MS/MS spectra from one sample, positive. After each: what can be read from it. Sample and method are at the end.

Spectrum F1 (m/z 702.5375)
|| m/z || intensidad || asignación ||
|| 57.0710 || 307 || C4H9+ ||
|| 69.0709 || 31 ||  ||
|| 71.0865 || 335 || C5H11+ ||
|| 73.0657 || 56 || C4H9O+ ||
|| 85.1020 || 203 || C6H13+ ||
|| 87.0448 || 82 || C4H7O2+ ||
|| 89.0605 || 1000 || C4H9O2+ ||
|| 99.1176 || 44 || C7H15+ ||
|| 107.0710 || 26 ||  ||
|| 117.0914 || 54 || C6H13O2+ ||
|| 127.1487 || 22 ||  ||
|| 131.0706 || 22 ||  ||
|| 133.0861 || 562 || C6H13O3+ ||
|| 177.1123 || 132 || C8H17O4+ ||
Call: C35H76NO12+; most likely C35H72O12 as [M+NH4]+. No structure assigned. Class: Organooxygen compounds. Estimated probability 0.96. tR 77.5 min.
Structure candidates for C35H72O12 [M+NH4]+, most likely first: CCCCCCCCCCCCCOCCOCCOCCOCCOCCOCCOCCOCCOCCOCCOCCO: 0.30; CC(C)CCCCCCCCCCOCCOCCOCCOCCOCCOCCOCCOCCOCCOCCOCCO: 0.08; other: 0.62

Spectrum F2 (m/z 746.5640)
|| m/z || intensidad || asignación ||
|| 57.0710 || 301 || C4H9+ ||
|| 69.0709 || 33 ||  ||
|| 71.0865 || 328 || C5H11+ ||
|| 73.0658 || 68 || C4H9O+ ||
|| 85.1019 || 216 || C6H13+ ||
|| 87.0449 || 119 || C4H7O2+ ||
|| 89.0605 || 1000 || C4H9O2+ ||
|| 99.1174 || 28 ||  ||
|| 113.1329 || 29 ||  ||
|| 117.0913 || 63 || C6H13O2+ ||
|| 131.0706 || 35 ||  ||
|| 133.0861 || 560 || C6H13O3+ ||
|| 177.1122 || 106 ||  ||
|| 183.2116 || 23 ||  ||
Call: C37H80NO13+; most likely C37H76O13 as [M+NH4]+. No structure assigned. Class: Organooxygen compounds. Estimated probability 0.98. tR 77.5 min.
Structure candidates for C37H76O13 [M+NH4]+, most likely first: CCCCCCCCCCCCCOCCOCCOCCOCCOCCOCCOCCOCCOCCOCCOCCOCCO: 0.30; CC(C)CCCCCCCCCCOCCOCCOCCOCCOCCOCCOCCOCCOCCOCCOCCOCCO: 0.06; other: 0.64

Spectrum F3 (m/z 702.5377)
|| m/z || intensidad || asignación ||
|| 57.0709 || 316 || C4H9+ ||
|| 69.0709 || 25 ||  ||
|| 71.0865 || 319 || C5H11+ ||
|| 73.0658 || 63 || C4H9O+ ||
|| 85.1020 || 222 || C6H13+ ||
|| 87.0448 || 94 || C4H7O2+ ||
|| 89.0604 || 1000 || C4H9O2+ ||
|| 99.1174 || 37 ||  ||
|| 107.0708 || 29 ||  ||
|| 113.1331 || 23 ||  ||
|| 117.0914 || 60 || C6H13O2+ ||
|| 131.0708 || 30 ||  ||
|| 133.0861 || 558 || C6H13O3+ ||
|| 177.1121 || 127 ||  ||
Call: C35H76NO12+; most likely C35H72O12 as [M+NH4]+. No structure assigned. Class: Organooxygen compounds. Estimated probability 0.96. tR 77.5 min.
Structure candidates for C35H72O12 [M+NH4]+, most likely first: CCCCCCCCCCCCCOCCOCCOCCOCCOCCOCCOCCOCCOCCOCCOCCO: 0.30; CC(C)CCCCCCCCCCOCCOCCOCCOCCOCCOCCOCCOCCOCCOCCOCCO: 0.08; other: 0.62

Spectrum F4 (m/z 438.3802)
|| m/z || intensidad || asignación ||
|| 57.0710 || 438 || C4H9+ ||
|| 69.0709 || 28 ||  ||
|| 71.0865 || 465 || C5H11+ ||
|| 85.1020 || 328 || C6H13+ ||
|| 89.0605 || 1000 ||  ||
|| 99.1174 || 51 || C7H15+ ||
|| 107.0708 || 32 ||  ||
|| 113.1332 || 30 ||  ||
|| 133.0862 || 669 ||  ||
|| 151.0967 || 67 || C6H15O4+ ||
|| 177.1124 || 119 ||  ||
|| 195.1229 || 70 || C8H19O5+ ||
|| 239.1490 || 256 ||  ||
|| 421.3536 || 29 ||  ||
Call: C23H52NO6+; most likely C23H48O6 as [M+NH4]+. No structure assigned. Class: Organooxygen compounds. Estimated probability 0.99. tR 77.5 min.
Structure candidates for C23H48O6 [M+NH4]+, most likely first: 2-[2-[2-[2-(2-tridecoxyethoxy)ethoxy]ethoxy]ethoxy]ethanol, CCCCCCCCCCCCCOCCOCCOCCOCCOCCO: 0.30; other: 0.70

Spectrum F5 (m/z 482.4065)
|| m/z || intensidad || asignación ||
|| 57.0710 || 380 || C4H9+ ||
|| 69.0708 || 27 ||  ||
|| 71.0865 || 410 || C5H11+ ||
|| 73.0657 || 25 ||  ||
|| 85.1020 || 259 || C6H13+ ||
|| 87.0448 || 33 ||  ||
|| 89.0605 || 1000 ||  ||
|| 99.1177 || 55 || C7H15+ ||
|| 113.1330 || 30 ||  ||
|| 133.0861 || 647 ||  ||
|| 177.1122 || 169 ||  ||
|| 195.1230 || 35 ||  ||
|| 239.1493 || 53 || C10H23O6+ ||
|| 283.1753 || 115 ||  ||
Call: C25H56NO7+; most likely C25H52O7 as [M+NH4]+. No structure assigned. Class: Organooxygen compounds. Estimated probability 0.99. tR 77.5 min.
Structure candidates for C25H52O7 [M+NH4]+, most likely first: CCCCCCCCCCCCCOCCOCCOCCOCCOCCOCCO: 0.30; CC(C)CCCCCCCCCCOCCOCCOCCOCCOCCOCCO: 0.11; other: 0.59

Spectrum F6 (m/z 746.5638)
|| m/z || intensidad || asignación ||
|| 57.0710 || 399 || C4H9+ ||
|| 69.0708 || 25 ||  ||
|| 71.0865 || 321 || C5H11+ ||
|| 73.0658 || 84 || C4H9O+ ||
|| 85.1020 || 240 || C6H13+ ||
|| 87.0448 || 108 || C4H7O2+ ||
|| 89.0605 || 1000 || C4H9O2+ ||
|| 99.1177 || 43 || C7H15+ ||
|| 111.1176 || 29 ||  ||
|| 113.1331 || 39 ||  ||
|| 117.0914 || 55 || C6H13O2+ ||
|| 131.0705 || 44 || C6H11O3+ ||
|| 133.0862 || 558 || C6H13O3+ ||
|| 177.1122 || 124 ||  ||
Call: C37H80NO13+; most likely C37H76O13 as [M+NH4]+. No structure assigned. Class: Organooxygen compounds. Estimated probability 0.98. tR 77.5 min.
Structure candidates for C37H76O13 [M+NH4]+, most likely first: CCCCCCCCCCCCCOCCOCCOCCOCCOCCOCCOCCOCCOCCOCCOCCOCCO: 0.30; CC(C)CCCCCCCCCCOCCOCCOCCOCCOCCOCCOCCOCCOCCOCCOCCOCCO: 0.06; other: 0.64

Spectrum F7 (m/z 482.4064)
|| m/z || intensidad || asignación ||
|| 57.0710 || 364 || C4H9+ ||
|| 71.0865 || 391 || C5H11+ ||
|| 85.1020 || 273 || C6H13+ ||
|| 87.0449 || 25 ||  ||
|| 89.0605 || 1000 ||  ||
|| 99.1174 || 50 || C7H15+ ||
|| 107.0707 || 32 ||  ||
|| 113.1329 || 32 ||  ||
|| 127.1486 || 29 ||  ||
|| 133.0861 || 610 ||  ||
|| 177.1123 || 146 ||  ||
|| 195.1232 || 28 ||  ||
|| 239.1488 || 39 ||  ||
|| 283.1751 || 111 ||  ||
Call: C25H56NO7+; most likely C25H52O7 as [M+NH4]+. No structure assigned. Class: Organooxygen compounds. Estimated probability 0.99. tR 77.5 min.
Structure candidates for C25H52O7 [M+NH4]+, most likely first: CCCCCCCCCCCCCOCCOCCOCCOCCOCCOCCO: 0.30; CC(C)CCCCCCCCCCOCCOCCOCCOCCOCCOCCO: 0.11; other: 0.59

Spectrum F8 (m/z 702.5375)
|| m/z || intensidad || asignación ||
|| 57.0710 || 320 || C4H9+ ||
|| 69.0709 || 32 ||  ||
|| 71.0865 || 325 || C5H11+ ||
|| 73.0658 || 60 || C4H9O+ ||
|| 85.1020 || 218 || C6H13+ ||
|| 87.0449 || 93 || C4H7O2+ ||
|| 89.0605 || 1000 || C4H9O2+ ||
|| 99.1176 || 36 ||  ||
|| 107.0708 || 25 ||  ||
|| 113.1329 || 23 ||  ||
|| 117.0913 || 53 || C6H13O2+ ||
|| 131.0709 || 28 ||  ||
|| 133.0861 || 594 || C6H13O3+ ||
|| 177.1123 || 134 || C8H17O4+ ||
Call: C35H76NO12+; most likely C35H72O12 as [M+NH4]+. No structure assigned. Class: Organooxygen compounds. Estimated probability 0.96. tR 77.5 min.
Structure candidates for C35H72O12 [M+NH4]+, most likely first: CCCCCCCCCCCCCOCCOCCOCCOCCOCCOCCOCCOCCOCCOCCOCCO: 0.30; CC(C)CCCCCCCCCCOCCOCCOCCOCCOCCOCCOCCOCCOCCOCCOCCO: 0.08; other: 0.62

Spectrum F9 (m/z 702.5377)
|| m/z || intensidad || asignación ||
|| 57.0710 || 323 || C4H9+ ||
|| 69.0708 || 29 ||  ||
|| 71.0865 || 332 || C5H11+ ||
|| 73.0657 || 59 || C4H9O+ ||
|| 85.1020 || 214 || C6H13+ ||
|| 87.0448 || 94 || C4H7O2+ ||
|| 89.0605 || 1000 || C4H9O2+ ||
|| 99.1176 || 40 ||  ||
|| 107.0708 || 27 ||  ||
|| 111.1175 || 23 ||  ||
|| 113.1329 || 29 ||  ||
|| 117.0914 || 63 || C6H13O2+ ||
|| 133.0862 || 583 || C6H13O3+ ||
|| 177.1122 || 117 || C8H17O4+ ||
Call: C35H76NO12+; most likely C35H72O12 as [M+NH4]+. No structure assigned. Class: Organooxygen compounds. Estimated probability 0.96. tR 77.5 min.
Structure candidates for C35H72O12 [M+NH4]+, most likely first: CCCCCCCCCCCCCOCCOCCOCCOCCOCCOCCOCCOCCOCCOCCOCCO: 0.30; CC(C)CCCCCCCCCCOCCOCCOCCOCCOCCOCCOCCOCCOCCOCCOCCO: 0.08; other: 0.62

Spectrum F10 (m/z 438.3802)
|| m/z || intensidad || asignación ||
|| 57.0710 || 470 || C4H9+ ||
|| 71.0865 || 485 || C5H11+ ||
|| 85.1020 || 315 || C6H13+ ||
|| 89.0605 || 1000 ||  ||
|| 99.1175 || 55 || C7H15+ ||
|| 107.0707 || 32 ||  ||
|| 111.1172 || 30 ||  ||
|| 113.1331 || 34 ||  ||
|| 127.1487 || 31 ||  ||
|| 133.0861 || 715 ||  ||
|| 151.0965 || 56 || C6H15O4+ ||
|| 177.1123 || 115 ||  ||
|| 195.1228 || 66 || C8H19O5+ ||
|| 239.1489 || 261 ||  ||
Call: C23H52NO6+; most likely C23H48O6 as [M+NH4]+. No structure assigned. Class: Organooxygen compounds. Estimated probability 0.99. tR 77.5 min.
Structure candidates for C23H48O6 [M+NH4]+, most likely first: 2-[2-[2-[2-(2-tridecoxyethoxy)ethoxy]ethoxy]ethoxy]ethanol, CCCCCCCCCCCCCOCCOCCOCCOCCOCCO: 0.30; other: 0.70

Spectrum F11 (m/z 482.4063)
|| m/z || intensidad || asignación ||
|| 57.0710 || 405 || C4H9+ ||
|| 69.0709 || 28 ||  ||
|| 71.0865 || 418 || C5H11+ ||
|| 85.1020 || 273 || C6H13+ ||
|| 89.0605 || 1000 ||  ||
|| 99.1174 || 49 || C7H15+ ||
|| 107.0709 || 28 ||  ||
|| 111.1177 || 35 ||  ||
|| 113.1329 || 35 ||  ||
|| 133.0862 || 664 ||  ||
|| 177.1122 || 167 ||  ||
|| 195.1233 || 27 ||  ||
|| 239.1488 || 42 ||  ||
|| 283.1753 || 111 ||  ||
Call: C25H56NO7+; most likely C25H52O7 as [M+NH4]+. No structure assigned. Class: Organooxygen compounds. Estimated probability 0.99. tR 77.5 min.
Structure candidates for C25H52O7 [M+NH4]+, most likely first: CCCCCCCCCCCCCOCCOCCOCCOCCOCCOCCO: 0.30; CC(C)CCCCCCCCCCOCCOCCOCCOCCOCCOCCO: 0.11; other: 0.59

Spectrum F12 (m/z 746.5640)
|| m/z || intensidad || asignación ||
|| 57.0710 || 295 || C4H9+ ||
|| 69.0709 || 27 ||  ||
|| 71.0865 || 293 || C5H11+ ||
|| 73.0656 || 57 || C4H9O+ ||
|| 85.1020 || 208 || C6H13+ ||
|| 87.0448 || 111 || C4H7O2+ ||
|| 89.0605 || 1000 || C4H9O2+ ||
|| 99.1173 || 49 || C7H15+ ||
|| 111.1172 || 25 ||  ||
|| 113.1332 || 33 ||  ||
|| 117.0917 || 62 || C6H13O2+ ||
|| 131.0704 || 30 ||  ||
|| 133.0861 || 504 || C6H13O3+ ||
|| 177.1121 || 117 ||  ||
Call: C37H80NO13+; most likely C37H76O13 as [M+NH4]+. No structure assigned. Class: Organooxygen compounds. Estimated probability 0.98. tR 77.5 min.
Structure candidates for C37H76O13 [M+NH4]+, most likely first: CCCCCCCCCCCCCOCCOCCOCCOCCOCCOCCOCCOCCOCCOCCOCCOCCO: 0.30; CC(C)CCCCCCCCCCOCCOCCOCCOCCOCCOCCOCCOCCOCCOCCOCCOCCO: 0.06; other: 0.64

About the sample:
Organism: Streptomyces coelicolor
Acquired on: Diones UltiMate 3000
Study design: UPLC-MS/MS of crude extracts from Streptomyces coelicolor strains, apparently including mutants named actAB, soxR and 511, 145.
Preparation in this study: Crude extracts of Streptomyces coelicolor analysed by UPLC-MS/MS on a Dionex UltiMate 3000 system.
Data set: Streptomyces data August 2019
